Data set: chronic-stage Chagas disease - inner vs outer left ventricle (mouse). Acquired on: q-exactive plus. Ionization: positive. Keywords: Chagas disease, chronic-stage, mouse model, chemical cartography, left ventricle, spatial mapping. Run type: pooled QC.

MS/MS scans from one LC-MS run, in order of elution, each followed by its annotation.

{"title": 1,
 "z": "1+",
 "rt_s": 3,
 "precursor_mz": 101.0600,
 "peaks": [[55.018, 3], [55.055, 100, "C4H7+"], [59.050, 33, "C3H7O+"], [71.959, 4], [73.029, 4, "C3H5O2+"], [83.049, 33, "C5H7O+"], [83.086, 4], [101.060, 14, "precursor"]]}
Assignment: Ion C5H9O2+, likely [M+H]+ of C5H8O2; structure open.
Chance of each structure for C5H8O2 [M+H]+: 5-valerolactone, O=C1CCCCO1 (0.48); pent-2-enoic acid, CCC=CC(=O)O (0.09); 4-ethyloxetan-2-one, CCC1CC(=O)O1 (0.05); none of these (0.38)

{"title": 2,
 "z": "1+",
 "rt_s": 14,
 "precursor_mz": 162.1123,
 "peaks": [[57.034, 2, "C3H5O+"], [58.066, 1], [59.074, 1], [60.081, 29, "C3H10N+"], [85.029, 14, "C4H5O2+"], [102.092, 11, "C5H12NO+"], [103.039, 39, "C4H7O3+"], [162.112, 100, "precursor"]]}
Assignment: Composition C7H16NO3+; not identified further.

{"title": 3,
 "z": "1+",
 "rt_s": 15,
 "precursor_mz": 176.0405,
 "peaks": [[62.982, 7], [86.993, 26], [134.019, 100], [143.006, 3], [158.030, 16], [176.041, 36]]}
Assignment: No annotation.

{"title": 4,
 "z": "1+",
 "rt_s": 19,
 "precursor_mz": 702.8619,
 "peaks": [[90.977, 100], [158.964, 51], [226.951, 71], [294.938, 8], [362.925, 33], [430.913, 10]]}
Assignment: Unknown.

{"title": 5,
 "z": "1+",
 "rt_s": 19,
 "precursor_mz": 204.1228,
 "peaks": [[57.034, 1], [60.081, 13, "C3H10N+"], [85.029, 100, "C4H5O2+"], [144.102, 3], [145.049, 10, "C6H9O4+"], [204.123, 30, "precursor"]]}
Assignment: Composition C9H18NO4+; not identified further. Class: Carboxylic acids and derivatives.

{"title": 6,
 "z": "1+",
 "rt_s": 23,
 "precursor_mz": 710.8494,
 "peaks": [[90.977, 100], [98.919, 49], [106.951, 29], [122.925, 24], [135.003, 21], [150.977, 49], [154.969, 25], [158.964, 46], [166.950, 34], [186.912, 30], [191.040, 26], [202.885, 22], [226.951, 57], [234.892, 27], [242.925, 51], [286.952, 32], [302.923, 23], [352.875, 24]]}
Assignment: Not annotated.

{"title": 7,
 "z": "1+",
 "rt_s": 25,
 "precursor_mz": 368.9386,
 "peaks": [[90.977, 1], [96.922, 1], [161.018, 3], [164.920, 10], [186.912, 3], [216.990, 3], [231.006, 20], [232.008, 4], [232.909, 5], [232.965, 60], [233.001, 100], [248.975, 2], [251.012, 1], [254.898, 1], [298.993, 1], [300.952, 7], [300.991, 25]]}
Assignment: Unknown.

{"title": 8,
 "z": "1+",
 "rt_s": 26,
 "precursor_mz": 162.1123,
 "peaks": [[57.034, 2], [58.066, 1], [60.081, 30, "C3H10N+"], [85.029, 14, "C4H5O2+"], [102.092, 12, "C5H12NO+"], [103.039, 38, "C4H7O3+"], [162.112, 100, "precursor"]]}
Assignment: Composition C7H16NO3+; not identified further.

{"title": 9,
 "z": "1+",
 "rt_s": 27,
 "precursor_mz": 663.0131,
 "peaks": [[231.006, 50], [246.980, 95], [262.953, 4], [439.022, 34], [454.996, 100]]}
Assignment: Unassigned.

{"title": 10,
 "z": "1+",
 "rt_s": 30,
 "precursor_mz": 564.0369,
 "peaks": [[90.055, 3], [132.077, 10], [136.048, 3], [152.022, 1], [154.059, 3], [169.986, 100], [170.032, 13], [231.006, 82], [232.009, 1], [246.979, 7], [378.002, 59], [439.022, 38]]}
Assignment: No confident match or formula.

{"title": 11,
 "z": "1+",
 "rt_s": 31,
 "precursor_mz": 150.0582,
 "peaks": [[56.050, 100, "C3H6N+"], [61.011, 56, "C2H5S+"], [72.045, 8], [74.024, 6, "C2H4NO2+"], [74.061, 7, "C3H8NO+"], [84.045, 12, "C4H6NO+"], [85.029, 3, "C4H5O2+"], [85.048, 3], [86.049, 2], [87.027, 13, "C4H7S+"], [102.055, 26, "C4H8NO2+"], [104.053, 82, "C4H10NS+"], [105.070, 5], [105.963, 3], [132.066, 6], [132.102, 3], [133.032, 55, "C5H9O2S+"], [150.057, 11, "precursor"]]}
Assignment: Level 2: Methionine | C5H11NO2S | [M+H]+ | CSCCC(N)C(=O)O. (Carboxylic acids and derivatives)

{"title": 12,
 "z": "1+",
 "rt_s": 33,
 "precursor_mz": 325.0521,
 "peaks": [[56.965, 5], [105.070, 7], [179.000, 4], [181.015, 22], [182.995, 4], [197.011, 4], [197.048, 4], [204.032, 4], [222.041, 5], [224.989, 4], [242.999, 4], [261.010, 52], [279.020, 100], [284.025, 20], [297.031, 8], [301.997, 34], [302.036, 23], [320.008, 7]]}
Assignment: Unknown.
